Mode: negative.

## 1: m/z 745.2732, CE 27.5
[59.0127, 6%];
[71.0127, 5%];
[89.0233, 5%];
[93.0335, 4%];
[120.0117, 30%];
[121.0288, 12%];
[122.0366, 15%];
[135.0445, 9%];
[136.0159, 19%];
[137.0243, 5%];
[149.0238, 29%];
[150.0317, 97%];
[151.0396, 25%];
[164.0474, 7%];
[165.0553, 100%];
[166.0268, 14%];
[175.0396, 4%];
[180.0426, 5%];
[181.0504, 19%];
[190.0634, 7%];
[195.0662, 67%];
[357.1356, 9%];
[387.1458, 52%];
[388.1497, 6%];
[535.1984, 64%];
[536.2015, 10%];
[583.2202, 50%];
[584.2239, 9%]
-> C37H45O16-; most likely C37H46O16 as [M-H]-. No structure assigned.
Fragment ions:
m/z 583.2202 C31H35O11- (loss of C6H10O5)
m/z 535.1984 C30H31O9-
m/z 387.1458 C21H23O7-
m/z 357.1356 C20H21O6-
m/z 195.0662 C10H11O4-
m/z 181.0504 C9H9O4-
m/z 175.0396 C10H7O3-
m/z 166.0268 C8H6O4-•
m/z 165.0553 C9H9O3-
m/z 151.0396 C8H7O3-
m/z 150.0317 C8H6O3-•
m/z 149.0238 C8H5O3-
m/z 137.0243 C7H5O3-
m/z 136.0159 C7H4O3-•
m/z 135.0445 C8H7O2-
m/z 122.0366 C7H6O2-•
m/z 121.0288 C7H5O2-

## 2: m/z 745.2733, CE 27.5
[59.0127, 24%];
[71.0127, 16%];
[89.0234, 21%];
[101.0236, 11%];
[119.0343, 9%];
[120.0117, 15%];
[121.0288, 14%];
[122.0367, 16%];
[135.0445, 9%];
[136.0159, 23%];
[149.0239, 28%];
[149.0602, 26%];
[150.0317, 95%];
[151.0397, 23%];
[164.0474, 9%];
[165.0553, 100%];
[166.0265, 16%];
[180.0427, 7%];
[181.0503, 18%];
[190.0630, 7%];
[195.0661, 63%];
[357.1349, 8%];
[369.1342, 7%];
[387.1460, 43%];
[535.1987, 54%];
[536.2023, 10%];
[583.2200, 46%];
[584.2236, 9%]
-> C37H45O16-; most likely C37H46O16 as [M-H]-. No structure assigned.
Fragment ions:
m/z 583.2200 C31H35O11- (loss of C6H10O5)
m/z 535.1987 C30H31O9-
m/z 387.1460 C21H23O7-
m/z 369.1342 C21H21O6-
m/z 357.1349 C20H21O6-
m/z 195.0661 C10H11O4-
m/z 181.0503 C9H9O4-
m/z 166.0265 C8H6O4-•
m/z 165.0553 C9H9O3-
m/z 151.0397 C8H7O3-
m/z 150.0317 C8H6O3-•
m/z 149.0602 C9H9O2-
m/z 149.0239 C8H5O3-
m/z 136.0159 C7H4O3-•
m/z 135.0445 C8H7O2-
m/z 122.0367 C7H6O2-•
m/z 121.0288 C7H5O2-
m/z 119.0343 C4H7O4-
m/z 101.0236 C4H5O3-

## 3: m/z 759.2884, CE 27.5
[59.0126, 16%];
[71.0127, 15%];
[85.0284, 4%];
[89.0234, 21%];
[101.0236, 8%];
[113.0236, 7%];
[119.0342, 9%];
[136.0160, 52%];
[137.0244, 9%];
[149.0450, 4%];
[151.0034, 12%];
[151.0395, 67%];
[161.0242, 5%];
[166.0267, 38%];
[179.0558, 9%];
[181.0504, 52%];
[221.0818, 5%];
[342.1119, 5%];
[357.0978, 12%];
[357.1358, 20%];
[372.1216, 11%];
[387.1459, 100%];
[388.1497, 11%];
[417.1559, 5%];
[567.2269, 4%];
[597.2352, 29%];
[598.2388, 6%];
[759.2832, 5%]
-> C38H47O16-; most likely C38H48O16 as [M-H]-. No structure assigned.
Fragment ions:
m/z 759.2832 precursor
m/z 597.2352 C32H37O11- (loss of C6H10O5)
m/z 417.1559 C22H25O8-
m/z 387.1459 C21H23O7-
m/z 372.1216 C20H20O7-•
m/z 357.1358 C20H21O6-
m/z 357.0978 C19H17O7-
m/z 221.0818 C12H13O4-
m/z 181.0504 C9H9O4-
m/z 179.0558 C6H11O6-
m/z 166.0267 C8H6O4-•
m/z 161.0242 C9H5O3-
m/z 151.0395 C8H7O3-
m/z 137.0244 C7H5O3-
m/z 136.0160 C7H4O3-•
m/z 119.0342 C4H7O4-
m/z 113.0236 C5H5O3-
m/z 101.0236 C4H5O3-

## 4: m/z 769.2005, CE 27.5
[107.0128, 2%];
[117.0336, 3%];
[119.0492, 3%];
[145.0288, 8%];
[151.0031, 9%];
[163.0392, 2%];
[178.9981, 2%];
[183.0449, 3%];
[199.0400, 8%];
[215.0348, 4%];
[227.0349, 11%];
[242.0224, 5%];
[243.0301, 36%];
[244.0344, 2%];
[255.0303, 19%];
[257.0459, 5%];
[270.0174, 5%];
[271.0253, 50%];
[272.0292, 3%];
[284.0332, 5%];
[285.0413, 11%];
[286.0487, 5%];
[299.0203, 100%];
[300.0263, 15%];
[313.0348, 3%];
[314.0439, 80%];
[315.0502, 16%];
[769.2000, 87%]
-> C37H37O18-; most likely C37H38O18 as [M-H]-. No structure assigned.
Fragment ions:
m/z 769.2000 precursor
m/z 314.0439 C16H10O7-•
m/z 285.0413 C15H9O6-
m/z 257.0459 C14H9O5-
m/z 243.0301 C13H7O5-
m/z 227.0349 C13H7O4-
m/z 199.0400 C12H7O3-
m/z 145.0288 C9H5O2-

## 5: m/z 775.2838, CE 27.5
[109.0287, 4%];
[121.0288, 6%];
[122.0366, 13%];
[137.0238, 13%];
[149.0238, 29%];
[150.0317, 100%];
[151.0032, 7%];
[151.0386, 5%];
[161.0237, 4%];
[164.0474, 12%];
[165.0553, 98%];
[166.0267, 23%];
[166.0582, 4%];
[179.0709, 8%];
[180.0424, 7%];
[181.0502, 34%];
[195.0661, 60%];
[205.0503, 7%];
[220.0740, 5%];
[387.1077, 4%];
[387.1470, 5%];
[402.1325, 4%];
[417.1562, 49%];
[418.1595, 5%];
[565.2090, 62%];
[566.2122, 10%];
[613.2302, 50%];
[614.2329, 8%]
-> C38H47O17-; most likely C38H48O17 as [M-H]-. No structure assigned.
Fragment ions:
m/z 613.2302 C32H37O12- (loss of C6H10O5)
m/z 565.2090 C31H33O10-
m/z 417.1562 C22H25O8-
m/z 205.0503 C11H9O4-
m/z 195.0661 C10H11O4-
m/z 181.0502 C9H9O4-
m/z 179.0709 C10H11O3-
m/z 166.0267 C8H6O4-•
m/z 165.0553 C9H9O3-
m/z 164.0474 C9H8O3-•
m/z 150.0317 C8H6O3-•
m/z 149.0238 C8H5O3-
m/z 137.0238 C7H5O3-
m/z 122.0366 C7H6O2-•
m/z 121.0288 C7H5O2-

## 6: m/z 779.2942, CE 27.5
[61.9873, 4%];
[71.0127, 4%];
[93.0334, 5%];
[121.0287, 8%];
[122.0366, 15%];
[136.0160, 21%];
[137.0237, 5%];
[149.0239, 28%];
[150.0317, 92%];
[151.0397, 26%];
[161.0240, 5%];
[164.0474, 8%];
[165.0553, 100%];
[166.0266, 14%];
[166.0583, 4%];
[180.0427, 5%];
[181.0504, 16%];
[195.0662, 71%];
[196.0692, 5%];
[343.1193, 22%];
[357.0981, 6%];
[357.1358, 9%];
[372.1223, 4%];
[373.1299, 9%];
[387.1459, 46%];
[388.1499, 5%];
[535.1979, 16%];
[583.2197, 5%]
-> C41H47O15-; most likely C41H48O15 as [M-H]-. No structure assigned.
Structure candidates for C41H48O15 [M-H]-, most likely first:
COc1cc(C(O)C(CO)Oc2ccc(C(O)C(CO)Oc3c(OC)cc(C4OCC5C(c6ccc(O)c(OC)c6)OCC45)cc3OC)cc2OC)ccc1O (in silico) (0.17)
other (0.83)
Fragment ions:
m/z 583.2197 C31H35O11- (loss of C10H12O4)
m/z 535.1979 C30H31O9-
m/z 387.1459 C21H23O7-
m/z 373.1299 C20H21O7-
m/z 357.1358 C20H21O6-
m/z 357.0981 C19H17O7-
m/z 343.1193 C19H19O6-
m/z 195.0662 C10H11O4-
m/z 181.0504 C9H9O4-
m/z 166.0266 C8H6O4-•
m/z 165.0553 C9H9O3-
m/z 161.0240 C9H5O3-
m/z 151.0397 C8H7O3-
m/z 150.0317 C8H6O3-•
m/z 149.0239 C8H5O3-
m/z 137.0237 C7H5O3-
m/z 136.0160 C7H4O3-•
m/z 122.0366 C7H6O2-•
m/z 121.0287 C7H5O2-

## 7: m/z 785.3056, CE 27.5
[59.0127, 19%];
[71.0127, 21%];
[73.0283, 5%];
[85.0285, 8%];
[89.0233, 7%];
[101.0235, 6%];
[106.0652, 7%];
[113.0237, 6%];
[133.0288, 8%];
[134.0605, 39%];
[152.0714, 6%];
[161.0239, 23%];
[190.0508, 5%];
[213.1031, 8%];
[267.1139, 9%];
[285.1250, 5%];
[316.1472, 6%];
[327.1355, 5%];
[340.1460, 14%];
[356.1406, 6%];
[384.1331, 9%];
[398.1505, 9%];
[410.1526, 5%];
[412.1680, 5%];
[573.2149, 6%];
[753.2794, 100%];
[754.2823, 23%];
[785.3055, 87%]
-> C41H45N4O12-; most likely C41H46N4O12 as [M-H]-. No structure assigned.
Structure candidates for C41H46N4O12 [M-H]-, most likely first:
C=CC1=C(C)C(=Cc2[nH]c(C3c4[nH]c(Cc5[nH]c(C=O)c(C)c5C=C)c(C)c4C(=O)C3C(=O)OC)c(CCC(=O)OC3OC(CO)C(O)C(O)C3O)c2C)NC1=O (in silico) (0.10)
other (0.90)
Fragment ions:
m/z 785.3055 precursor
m/z 753.2794 C40H41N4O11- (loss of CH4O)
m/z 412.1680 C25H22N3O3-
m/z 410.1526 C25H20N3O3-
m/z 398.1505 C24H20N3O3-
m/z 356.1406 C22H18N3O2-
m/z 340.1460 C22H18N3O-
m/z 327.1355 C18H19N2O4-
m/z 285.1250 C16H17N2O3-
m/z 267.1139 C16H15N2O2-
m/z 213.1031 C13H13N2O-
m/z 190.0508 C10H8NO3-
m/z 161.0239 C9H5O3-
m/z 152.0714 C8H10NO2-
m/z 134.0605 C8H8NO-
m/z 133.0288 C8H5O2-
m/z 113.0237 C5H5O3-

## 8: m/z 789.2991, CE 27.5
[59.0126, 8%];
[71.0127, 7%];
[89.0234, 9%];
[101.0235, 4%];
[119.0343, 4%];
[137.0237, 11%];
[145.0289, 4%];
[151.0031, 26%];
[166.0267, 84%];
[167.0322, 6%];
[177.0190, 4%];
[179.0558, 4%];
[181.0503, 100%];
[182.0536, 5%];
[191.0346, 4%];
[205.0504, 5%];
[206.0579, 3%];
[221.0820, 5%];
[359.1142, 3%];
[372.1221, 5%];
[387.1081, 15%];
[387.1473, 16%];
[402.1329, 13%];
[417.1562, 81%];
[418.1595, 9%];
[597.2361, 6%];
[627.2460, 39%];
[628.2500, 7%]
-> C39H49O17-; most likely C39H50O17 as [M-H]-. No structure assigned. Class: Lignan glycosides.
Fragment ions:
m/z 627.2460 C33H39O12- (loss of C6H10O5)
m/z 597.2361 C32H37O11- (loss of C7H12O6)
m/z 417.1562 C22H25O8-
m/z 402.1329 C21H22O8-•
m/z 387.1081 C20H19O8-
m/z 221.0820 C12H13O4-
m/z 205.0504 C11H9O4-
m/z 181.0503 C9H9O4-
m/z 179.0558 C6H11O6-
m/z 166.0267 C8H6O4-•
m/z 145.0289 C9H5O2-
m/z 137.0237 C7H5O3-
m/z 119.0343 C4H7O4-

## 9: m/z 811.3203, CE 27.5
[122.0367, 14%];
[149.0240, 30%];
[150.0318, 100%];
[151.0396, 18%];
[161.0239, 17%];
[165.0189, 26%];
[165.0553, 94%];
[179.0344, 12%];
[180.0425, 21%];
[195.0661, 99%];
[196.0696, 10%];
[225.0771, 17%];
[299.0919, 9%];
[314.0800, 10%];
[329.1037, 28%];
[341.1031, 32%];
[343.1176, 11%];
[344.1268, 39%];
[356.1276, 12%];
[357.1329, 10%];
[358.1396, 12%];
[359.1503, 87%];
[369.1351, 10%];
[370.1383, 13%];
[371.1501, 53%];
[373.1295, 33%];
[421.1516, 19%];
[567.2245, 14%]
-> C42H51O16-; most likely C42H52O16 as [M-H]-. No structure assigned.
Structure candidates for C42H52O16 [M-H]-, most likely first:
COc1cc(C(O)C(CO)Oc2c(OC)cc(C(O)C(CO)Oc3c(OC)cc(C4Oc5c(OC)cc(CCCO)cc5C4CO)cc3OC)cc2OC)ccc1O (in silico) (0.11)
other (0.89)
Fragment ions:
m/z 567.2245 C31H35O10-
m/z 421.1516 C21H25O9-
m/z 373.1295 C20H21O7-
m/z 371.1501 C21H23O6-
m/z 369.1351 C21H21O6-
m/z 359.1503 C20H23O6-
m/z 356.1276 C20H20O6-•
m/z 344.1268 C19H20O6-•
m/z 341.1031 C19H17O6-
m/z 329.1037 C18H17O6-
m/z 299.0919 C17H15O5-
m/z 225.0771 C11H13O5-
m/z 195.0661 C10H11O4-
m/z 180.0425 C9H8O4-•
m/z 179.0344 C9H7O4-
m/z 165.0553 C9H9O3-
m/z 165.0189 C8H5O4-
m/z 161.0239 C9H5O3-
m/z 151.0396 C8H7O3-
m/z 150.0318 C8H6O3-•
m/z 149.0240 C8H5O3-
m/z 122.0367 C7H6O2-•

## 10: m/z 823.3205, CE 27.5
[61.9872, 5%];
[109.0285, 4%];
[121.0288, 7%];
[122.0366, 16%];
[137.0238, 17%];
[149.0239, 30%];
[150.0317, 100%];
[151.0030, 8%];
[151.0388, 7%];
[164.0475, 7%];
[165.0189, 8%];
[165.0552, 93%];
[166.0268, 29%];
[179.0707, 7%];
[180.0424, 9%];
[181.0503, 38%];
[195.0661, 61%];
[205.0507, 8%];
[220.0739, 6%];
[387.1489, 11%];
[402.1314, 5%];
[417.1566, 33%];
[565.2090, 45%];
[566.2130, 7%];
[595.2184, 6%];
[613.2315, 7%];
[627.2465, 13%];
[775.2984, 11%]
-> C43H51O16-; most likely C43H52O16 as [M-H]-. No structure assigned.
Fragment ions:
m/z 775.2984 C42H47O14- (loss of CH4O2)
m/z 627.2465 C33H39O12- (loss of C10H12O4)
m/z 613.2315 C32H37O12-
m/z 595.2184 C32H35O11-
m/z 565.2090 C31H33O10-
m/z 417.1566 C22H25O8-
m/z 205.0507 C11H9O4-
m/z 195.0661 C10H11O4-
m/z 181.0503 C9H9O4-
m/z 179.0707 C10H11O3-
m/z 166.0268 C8H6O4-•
m/z 165.0552 C9H9O3-
m/z 165.0189 C8H5O4-
m/z 150.0317 C8H6O3-•
m/z 149.0239 C8H5O3-
m/z 137.0238 C7H5O3-
m/z 122.0366 C7H6O2-•
m/z 121.0288 C7H5O2-

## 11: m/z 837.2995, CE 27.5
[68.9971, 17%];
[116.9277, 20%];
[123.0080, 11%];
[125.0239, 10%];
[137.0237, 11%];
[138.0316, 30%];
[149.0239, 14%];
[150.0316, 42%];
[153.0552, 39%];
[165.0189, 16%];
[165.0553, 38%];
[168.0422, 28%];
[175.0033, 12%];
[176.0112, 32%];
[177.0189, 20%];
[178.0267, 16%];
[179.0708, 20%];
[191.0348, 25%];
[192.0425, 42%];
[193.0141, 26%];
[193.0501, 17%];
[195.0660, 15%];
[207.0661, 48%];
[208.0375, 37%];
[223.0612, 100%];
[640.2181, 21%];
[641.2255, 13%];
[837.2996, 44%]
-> C43H49O17-; most likely C43H50O17 as [M-H]-. No structure assigned.
Structure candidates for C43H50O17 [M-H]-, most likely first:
COc1cc(C(O)C(CO)Oc2c(OC)cc(C3OCC4C(c5cc(OC)c(OC(CO)C(=O)c6cc(OC)c(O)c(OC)c6)c(OC)c5)OCC34)cc2OC)ccc1O (in silico) (0.09)
COc1ccc(C(O)C(CO)Oc2c(OC)cc(C3OCC4C(c5cc(OC)c(OC(CO)C(=O)c6cc(OC)c(O)c(OC)c6)c(OC)c5)OCC34)cc2OC)cc1O (in silico) (0.04)
other (0.87)
Fragment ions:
m/z 837.2996 precursor
m/z 641.2255 C33H37O13- (loss of C10H12O4)
m/z 640.2181 C33H36O13-•
m/z 223.0612 C11H11O5-
m/z 208.0375 C10H8O5-•
m/z 207.0661 C11H11O4-
m/z 195.0660 C10H11O4-
m/z 193.0501 C10H9O4-
m/z 193.0141 C9H5O5-
m/z 192.0425 C10H8O4-•
m/z 191.0348 C10H7O4-
m/z 179.0708 C10H11O3-
m/z 178.0267 C9H6O4-•
m/z 177.0189 C9H5O4-
m/z 168.0422 C8H8O4-•
m/z 165.0553 C9H9O3-
m/z 165.0189 C8H5O4-
m/z 153.0552 C8H9O3-
m/z 150.0316 C8H6O3-•
m/z 149.0239 C8H5O3-
m/z 138.0316 C7H6O3-•
m/z 137.0237 C7H5O3-
m/z 125.0239 C6H5O3-

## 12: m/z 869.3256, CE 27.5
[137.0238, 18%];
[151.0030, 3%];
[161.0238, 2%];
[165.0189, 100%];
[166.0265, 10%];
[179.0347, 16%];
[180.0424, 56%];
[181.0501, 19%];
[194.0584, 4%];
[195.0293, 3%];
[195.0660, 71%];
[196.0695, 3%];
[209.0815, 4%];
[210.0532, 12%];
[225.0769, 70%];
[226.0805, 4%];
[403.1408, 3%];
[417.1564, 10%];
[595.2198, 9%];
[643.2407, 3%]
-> C44H53O18-; most likely C44H54O18 as [M-H]-. No structure assigned.
Structure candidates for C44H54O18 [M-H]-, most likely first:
COc1cc(C(O)C(CO)Oc2c(OC)cc(C3OCC4C(c5cc(OC)c(OC(CO)C(O)c6cc(OC)c(O)c(OC)c6)c(OC)c5)OCC34)cc2OC)cc(OC)c1O (in silico) (0.11)
other (0.89)
Fragment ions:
m/z 595.2198 C32H35O11-
m/z 417.1564 C22H25O8-
m/z 225.0769 C11H13O5-
m/z 210.0532 C10H10O5-•
m/z 195.0660 C10H11O4-
m/z 181.0501 C9H9O4-
m/z 180.0424 C9H8O4-•
m/z 179.0347 C9H7O4-
m/z 166.0265 C8H6O4-•
m/z 165.0189 C8H5O4-
m/z 137.0238 C7H5O3-

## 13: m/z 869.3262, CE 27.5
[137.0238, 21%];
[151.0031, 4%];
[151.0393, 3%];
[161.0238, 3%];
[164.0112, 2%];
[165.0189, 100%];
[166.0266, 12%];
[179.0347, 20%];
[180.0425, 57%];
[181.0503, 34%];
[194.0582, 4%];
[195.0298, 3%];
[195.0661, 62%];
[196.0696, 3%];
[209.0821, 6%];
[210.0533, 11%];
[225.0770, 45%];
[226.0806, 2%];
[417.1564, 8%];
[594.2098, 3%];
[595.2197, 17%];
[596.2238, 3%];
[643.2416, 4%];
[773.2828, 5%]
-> C44H53O18-; most likely C44H54O18 as [M-H]-. No structure assigned.
Structure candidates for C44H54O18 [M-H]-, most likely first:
COc1cc(C(O)C(CO)Oc2c(OC)cc(C3OCC4C(c5cc(OC)c(OC(CO)C(O)c6cc(OC)c(O)c(OC)c6)c(OC)c5)OCC34)cc2OC)cc(OC)c1O (in silico) (0.11)
other (0.89)
Fragment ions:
m/z 773.2828 C42H45O14- (loss of C2H8O4)
m/z 643.2416 C33H39O13-
m/z 595.2197 C32H35O11-
m/z 417.1564 C22H25O8-
m/z 225.0770 C11H13O5-
m/z 210.0533 C10H10O5-•
m/z 209.0821 C11H13O4-
m/z 195.0661 C10H11O4-
m/z 181.0503 C9H9O4-
m/z 180.0425 C9H8O4-•
m/z 179.0347 C9H7O4-
m/z 166.0266 C8H6O4-•
m/z 165.0189 C8H5O4-
m/z 137.0238 C7H5O3-

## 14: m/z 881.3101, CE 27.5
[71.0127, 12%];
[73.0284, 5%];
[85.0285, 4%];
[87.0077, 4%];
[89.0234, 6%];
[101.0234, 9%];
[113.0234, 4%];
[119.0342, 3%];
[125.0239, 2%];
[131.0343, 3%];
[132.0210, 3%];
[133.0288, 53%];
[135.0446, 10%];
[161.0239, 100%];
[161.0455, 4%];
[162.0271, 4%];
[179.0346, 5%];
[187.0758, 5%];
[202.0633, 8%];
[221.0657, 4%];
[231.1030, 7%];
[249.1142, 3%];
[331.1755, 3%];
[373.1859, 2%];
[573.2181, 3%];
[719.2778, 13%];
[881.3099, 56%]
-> Unknown.

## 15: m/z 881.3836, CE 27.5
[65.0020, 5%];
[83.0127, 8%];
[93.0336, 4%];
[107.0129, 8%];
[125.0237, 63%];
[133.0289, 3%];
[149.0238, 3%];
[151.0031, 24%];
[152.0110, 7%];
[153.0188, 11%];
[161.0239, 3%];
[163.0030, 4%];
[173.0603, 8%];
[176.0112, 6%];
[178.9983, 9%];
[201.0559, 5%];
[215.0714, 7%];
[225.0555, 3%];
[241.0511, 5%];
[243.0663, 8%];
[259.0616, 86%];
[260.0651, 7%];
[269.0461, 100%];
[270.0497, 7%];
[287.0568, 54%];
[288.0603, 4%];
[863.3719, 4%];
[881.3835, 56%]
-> No confident match or formula.

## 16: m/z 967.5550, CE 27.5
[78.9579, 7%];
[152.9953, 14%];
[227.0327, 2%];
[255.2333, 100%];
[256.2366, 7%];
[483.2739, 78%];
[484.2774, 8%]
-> The ion is C44H89O18P2-.
Fragment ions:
m/z 483.2739 C22H44O9P-
m/z 255.2333 C16H31O2-
m/z 152.9953 C3H6O5P-

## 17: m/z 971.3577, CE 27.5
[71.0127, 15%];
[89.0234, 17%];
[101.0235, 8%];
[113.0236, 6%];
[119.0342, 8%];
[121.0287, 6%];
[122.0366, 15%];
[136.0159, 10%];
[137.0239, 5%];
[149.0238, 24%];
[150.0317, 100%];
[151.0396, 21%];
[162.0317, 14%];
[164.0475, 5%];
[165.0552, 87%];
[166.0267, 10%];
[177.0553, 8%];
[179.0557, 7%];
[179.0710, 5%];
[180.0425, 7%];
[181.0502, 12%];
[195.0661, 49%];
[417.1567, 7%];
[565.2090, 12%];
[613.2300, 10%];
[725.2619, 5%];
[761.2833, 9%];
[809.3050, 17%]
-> C48H59O21-; most likely C48H60O21 as [M-H]-. No structure assigned. Class: Lignan glycosides.
Fragment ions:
m/z 809.3050 C42H49O16- (loss of C6H10O5)
m/z 761.2833 C41H45O14-
m/z 613.2300 C32H37O12-
m/z 565.2090 C31H33O10-
m/z 417.1567 C22H25O8-
m/z 195.0661 C10H11O4-
m/z 181.0502 C9H9O4-
m/z 179.0710 C10H11O3-
m/z 179.0557 C6H11O6-
m/z 177.0553 C10H9O3-
m/z 165.0552 C9H9O3-
m/z 162.0317 C9H6O3-•
m/z 151.0396 C8H7O3-
m/z 150.0317 C8H6O3-•
m/z 149.0238 C8H5O3-
m/z 137.0239 C7H5O3-
m/z 122.0366 C7H6O2-•
m/z 121.0287 C7H5O2-
m/z 119.0342 C4H7O4-

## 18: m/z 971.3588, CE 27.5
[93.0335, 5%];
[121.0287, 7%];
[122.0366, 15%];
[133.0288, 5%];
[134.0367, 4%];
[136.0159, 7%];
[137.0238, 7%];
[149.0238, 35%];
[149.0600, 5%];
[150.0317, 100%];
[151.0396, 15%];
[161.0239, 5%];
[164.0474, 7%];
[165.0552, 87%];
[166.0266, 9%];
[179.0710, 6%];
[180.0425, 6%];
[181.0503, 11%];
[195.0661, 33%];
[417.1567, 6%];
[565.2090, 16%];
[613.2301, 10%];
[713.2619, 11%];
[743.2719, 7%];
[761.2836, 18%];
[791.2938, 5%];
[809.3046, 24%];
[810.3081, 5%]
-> C48H59O21-; most likely C48H60O21 as [M-H]-. No structure assigned.
Fragment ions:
m/z 809.3046 C42H49O16- (loss of C6H10O5)
m/z 791.2938 C42H47O15- (loss of C6H12O6)
m/z 761.2836 C41H45O14-
m/z 743.2719 C41H43O13-
m/z 713.2619 C40H41O12-
m/z 613.2301 C32H37O12-
m/z 565.2090 C31H33O10-
m/z 417.1567 C22H25O8-
m/z 195.0661 C10H11O4-
m/z 181.0503 C9H9O4-
m/z 179.0710 C10H11O3-
m/z 165.0552 C9H9O3-
m/z 161.0239 C9H5O3-
m/z 151.0396 C8H7O3-
m/z 150.0317 C8H6O3-•
m/z 149.0600 C9H9O2-
m/z 149.0238 C8H5O3-
m/z 137.0238 C7H5O3-
m/z 133.0288 C8H5O2-
m/z 122.0366 C7H6O2-•
m/z 121.0287 C7H5O2-

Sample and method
Study organism: Michelia maudiae
Instrument: Q Exactive
Dataset: Reference metabolome of Michelia maudiae, several tissues, redundant spectra removed
